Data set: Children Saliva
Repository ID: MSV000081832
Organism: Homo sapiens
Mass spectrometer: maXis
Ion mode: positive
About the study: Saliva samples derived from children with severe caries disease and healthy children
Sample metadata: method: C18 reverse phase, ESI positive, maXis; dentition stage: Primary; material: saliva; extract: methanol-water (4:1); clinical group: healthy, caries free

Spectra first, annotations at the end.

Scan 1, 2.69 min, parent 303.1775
123.1209 101
165.0872 921
166.0883 86
166.1408 112
177.0887 100
193.0182 117
195.0991 999 C9H13N3O2+•
195.1353 119 C8H15N6+
196.8922 83
221.9033 96
228.1229 76
235.9685 119
243.1266 79
263.1365 72
271.1519 794 C10H19N6O3+ (CH4O lost)
279.0641 74
281.0540 87
301.1317 97
Scan 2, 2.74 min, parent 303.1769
165.0878 579
195.0989 999 C9H13N3O2+•
196.0983 76
271.1543 186
272.1512 58
Scan 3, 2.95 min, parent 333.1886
149.0637 91
163.0714 924
164.0740 69
165.0917 362
177.0956 72
195.0986 646 C6H15N2O5+
207.1008 87
225.1113 999 C10H15N3O3+•
226.1167 142
239.1208 164
240.1401 70
241.1405 132 C9H17N6O2+ (C3H8O3 lost)
242.1382 83
271.1468 484
289.1609 124 C10H21N6O4+ (C2H4O lost)
301.1613 542 C11H21N6O4+ (CH4O lost)
308.2062 80
316.2647 83
Scan 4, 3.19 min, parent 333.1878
107.0641 83
163.0477 82
163.0729 999 C6H7N6+
164.0672 117 C4H10N3O4+
165.1231 97 C6H17N2O3+
166.0912 152
177.0918 95
179.0979 73
195.0967 129 C6H15N2O5+
207.1018 80
209.1137 83 C7H17N2O5+
225.1077 826
226.1044 139 C9H14N4O3+•
239.1225 446
269.1329 75
271.1493 189 C10H19N6O3+ (C2H6O2 lost)
301.1617 534 C11H21N6O4+ (CH4O lost)
302.1593 64
Scan 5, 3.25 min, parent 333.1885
163.0726 999 C6H7N6+
165.0914 124
193.0831 91 C6H13N2O5+
195.0992 104 C9H13N3O2+•
196.0877 46
225.1080 596
226.1128 82
239.1223 241
246.1203 56 C8H16N5O4+ (C4H9NO lost)
269.1327 55
271.1497 162 C10H19N6O3+ (C2H6O2 lost)
280.0708 57
293.1375 66
295.2056 53
301.1639 408
302.1560 53
303.1627 69
331.2126 46
Scan 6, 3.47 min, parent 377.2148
163.0727 314 C6H7N6+
177.0880 541
207.0987 999
208.0997 106
239.1238 332 C8H19N2O6+
253.1391 69 C9H21N2O6+
269.1358 745 C12H19N3O4+•
270.1400 77
283.1505 804 C11H19N6O3+ (C3H10O3 lost)
284.1533 106
315.1778 76
345.1880 546
346.1894 117
363.1992 51
Scan 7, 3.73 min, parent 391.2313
163.0753 285
169.0878 66
177.0881 999
207.0977 973
208.1007 97
239.1265 340
253.1493 96
254.1392 88
283.1531 634 C13H21N3O4+•
297.1705 127
313.0236 111
315.1485 75
315.1837 267
337.2176 89
347.1198 70
359.2066 300
360.2122 178
377.2196 162
Scan 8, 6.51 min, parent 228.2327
85.1008 999 C6H13+
99.1166 898 C7H15+
100.1203 119
107.0861 116 C8H11+
113.1313 719 C8H17+
127.1472 244 C9H19+
169.1943 285 C12H25+ (C2H5NO lost)
170.2009 110
174.0403 65
174.9906 44
186.9567 75
209.0627 84
210.2266 91
Scan 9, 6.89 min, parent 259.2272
91.0384 999 C3H7O3+
91.0622 95
103.0772 76
165.0917 84
177.1516 82
197.1919 106
239.1280 79
Scan 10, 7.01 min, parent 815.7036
184.0716 999
185.0797 72
207.0432 70
207.0947 46
273.1659 46
559.3264 62
624.5338 43 C34H75NO6P+
813.6774 91
815.6975 521 precursor
Scan 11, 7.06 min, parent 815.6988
184.0734 999 C5H15NO4P+
185.0791 44
407.2354 42
815.7005 369 precursor
Scan 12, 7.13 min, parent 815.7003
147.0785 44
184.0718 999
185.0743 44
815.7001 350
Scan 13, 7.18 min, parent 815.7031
184.0735 999 C5H15NO4P+
185.0761 123
471.3568 47
759.3564 45
812.6528 40
813.6696 75
815.6943 608 precursor
Scan 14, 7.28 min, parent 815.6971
184.0734 999 C5H15NO4P+
185.0804 68
455.2853 45
813.6954 61
815.6935 303 precursor
Scan 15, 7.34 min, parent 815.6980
184.0740 999 C5H15NO4P+
185.0776 51
815.6944 268 precursor
Scan 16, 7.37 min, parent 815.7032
184.0725 999 C5H15NO4P+
185.0785 59
813.6469 41
813.6926 42
815.6965 377 precursor
Scan 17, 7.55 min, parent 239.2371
81.0690 264 C6H9+
83.0850 294 C6H11+
85.1012 673 C6H13+
95.0854 999 C7H11+
97.1003 204 C7H13+
99.1162 98 C7H15+
109.1009 571 C8H13+
110.1044 46
111.1169 95 C8H15+
123.1158 221 C9H15+
125.1298 80
137.1326 99 C10H17+
139.1482 46 C10H19+
155.1825 48
221.2291 85
239.2369 393 precursor
Scan 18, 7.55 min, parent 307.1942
74.9942 88
85.0997 60
99.1158 127 C7H15+
102.9846 611 C3H3O2S+
103.9816 57
113.1329 52 C8H17+
120.9944 999 C3H5O3S+
122.0002 53
129.0891 72
139.0060 259 C3H7O4S+
203.1767 70
222.1001 52
247.2381 116
289.1826 131 C15H29O3S+ (H2O lost)
289.2129 59
291.2567 76
291.3149 81
307.1930 223 precursor
Scan 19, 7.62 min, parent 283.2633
97.0617 84
97.1000 148 C7H13+
109.1051 123
121.1009 103 C9H13+
129.1252 82
139.1140 269
149.1348 97
163.1472 144
167.1425 102 C11H19O+
199.1647 169
213.1857 84 C13H25O2+ (C5H10 lost)
227.1968 125
247.2403 476 C18H31+ (2 H2O lost)
248.2466 94
249.2475 90
265.2514 999 C18H33O+ (H2O lost)
266.2571 148
283.2623 280 precursor
Scan 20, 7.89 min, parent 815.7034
184.0740 999 C5H15NO4P+
185.0737 45
243.1734 60 C17H23O+
815.6980 504 precursor
Scan 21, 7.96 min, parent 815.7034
184.0736 999 C5H15NO4P+
185.0771 89
813.6857 66
815.7039 367 precursor
Scan 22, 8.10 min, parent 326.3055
85.0997 42
97.1012 44 C7H13+
109.1001 60 C8H13+
267.2680 308 C18H35O+ (C2H5NO lost)
268.2713 42
285.2787 999 C18H37O2+ (C2H3N lost)
286.2836 144
326.3060 96 precursor
Scan 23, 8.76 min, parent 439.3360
159.0212 812 C6H8O3P+
215.0833 999 C10H16O3P+
216.0901 135
256.1071 80
271.1463 452 C14H24O3P+
437.4379 41
Scan 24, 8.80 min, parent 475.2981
121.0156 89
249.0774 57
251.0455 930 C12H12O4P+
252.0468 116
307.1107 609 C16H20O4P+
308.1153 65
363.1720 999 C20H28O4P+
364.1700 141
405.2089 62
419.2353 924 C24H36O4P+ (C4H8 lost)
420.2354 171
421.2544 60
441.3617 67
460.2528 93
473.3465 68
473.3764 84
473.4072 165
475.2994 736 precursor
Scan 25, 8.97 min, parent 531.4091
86.1040 21
97.1003 30 C7H13+
105.0008 374 C3H5O2S+
106.0016 28
111.1143 64
123.0087 97
167.1770 27
169.1924 47
177.0193 44
185.1855 17
273.1861 142
291.1975 185 C15H31O3S+
292.2080 21
345.2103 192 C18H33O4S+
346.2109 82
513.4050 22
529.4503 20
531.4072 999 precursor

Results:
1 (303.1775): Ion formula C11H23N6O4+; adduct and structure open.
2 (303.1769): Ion formula C11H23N6O4+; adduct and structure open.
3 (333.1886): Likely formula C12H24N6O5 ([M+H]+, ion C12H25N6O5+).
Ranked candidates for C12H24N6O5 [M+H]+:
  COCN(COC)c1nc(NCO)nc(N(COC)COC)n1 (0.47)
  COCNc1nc(N(CO)COC)nc(N(COC)COC)n1 (0.30)
  something else (0.23)
4 (333.1878): Likely formula C12H24N6O5 ([M+H]+, ion C12H25N6O5+).
Ranked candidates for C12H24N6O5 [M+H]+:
  COCN(COC)c1nc(NCO)nc(N(COC)COC)n1 (0.47)
  COCNc1nc(N(CO)COC)nc(N(COC)COC)n1 (0.30)
  something else (0.23)
5 (333.1885): Likely formula C12H24N6O5 ([M+H]+, ion C12H25N6O5+).
Ranked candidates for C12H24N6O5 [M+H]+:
  COCN(COC)c1nc(NCO)nc(N(COC)COC)n1 (0.47)
  COCNc1nc(N(CO)COC)nc(N(COC)COC)n1 (0.30)
  something else (0.23)
6 (377.2148): C14H28N6O6, [M+H]+: COCN(CO)c1nc(N(COC)COC)nc(N(COC)COC)n1 or an isomer (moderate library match).
7 (391.2313): [M+H]+ of C15H30N6O6. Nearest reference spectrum Hexa(methoxymethyl)melamine, COCN(COC)c1nc(N(COC)COC)nc(N(COC)COC)n1; the fit is partial, so an isomer is as likely. Class: Organic nitrogen compounds / Organonitrogen compounds.
8 (228.2327): Ion formula C14H30NO+; adduct and structure open.
9 (259.2272): Likely formula C15H30O3 ([M+H]+, ion C15H31O3+).
Ranked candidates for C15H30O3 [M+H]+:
  dodecyl 2-hydroxypropanoate, CCCCCCCCCCCCOC(=O)C(C)O (0.30)
  something else (0.70)
10 (815.7036): SM 42:1;O2, C47H95N2O6P, [M+H]+; sphingomyelin by its class-specific fragments.
11 (815.6988): sphingomyelin; SM 42:1;O2; C47H95N2O6P; [M+H]+.
12 (815.7003): Level 3: SM 42:1;O2 | C47H95N2O6P | [M+H]+.
13 (815.7031): [M+H]+ of SM 42:1;O2, C47H95N2O6P (rule-based lipid annotation).
14 (815.6971): sphingomyelin; SM 42:1;O2; C47H95N2O6P; [M+H]+.
15 (815.6980): Lipid: SM 42:1;O2 (C47H95N2O6P, [M+H]+). Only the total of carbons and double bonds is known.
16 (815.7032): Level 3: SM 42:1;O2 | C47H95N2O6P | [M+H]+.
17 (239.2371): Ion formula C16H31O+; adduct and structure open. Likely class: Fatty Acyls. Estimated probability 1.00.
18 (307.1942): Likely formula C15H30O4S ([M+H]+, ion C15H31O4S+).
19 (283.2633): Ion formula C18H35O2+; adduct and structure open. Estimated probability 1.00.
Ranked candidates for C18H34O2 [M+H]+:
  5-tetradecyloxolan-2-one, CCCCCCCCCCCCCCC1CCC(=O)O1 (0.23)
  something else (0.77)
20 (815.7034): Fragments are those of a sphingomyelin. Mass fits SM 42:1;O2, C47H95N2O6P, as [M+H]+.
21 (815.7034): SM 42:1;O2, C47H95N2O6P, [M+H]+; sphingomyelin by its class-specific fragments. Sum composition; the individual chains are not resolved.
22 (326.3055): Ion formula C20H40NO2+; adduct and structure open. Estimated probability 0.95.
23 (439.3360): Likely formula C26H47O3P ([M+H]+, ion C26H48O3P+). Estimated probability 0.96.
Ranked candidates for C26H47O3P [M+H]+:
  (2,4-ditert-butylphenyl) dodecyl hydrogen phosphite, CCCCCCCCCCCCOP(O)Oc1ccc(C(C)(C)C)cc1C(C)(C)C (0.46)
  [dodecoxy(octoxy)phosphoryl]benzene, CCCCCCCCCCCCOP(=O)(OCCCCCCCC)c1ccccc1 (0.04)
  something else (0.50)
24 (475.2981): Likely formula C28H43O4P ([M+H]+, ion C28H44O4P+).
Ranked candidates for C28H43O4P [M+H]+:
  bis(2,4-ditert-butylphenyl) hydrogen phosphate, CC(C)(C)c1ccc(OP(=O)(O)Oc2ccc(C(C)(C)C)cc2C(C)(C)C)c(C(C)(C)C)c1 (0.32)
  something else (0.68)
25 (531.4091): Level 3: C30H58O5S | [M+H]+ | CCCCCCCCCCCCOC(=O)CCSCCC(=O)OCCCCCCC(O)CCCCC or isomer Chain, branch and double-bond positions are not determined. Belongs to Organic acids and derivatives / Carboxylic acids and derivatives.
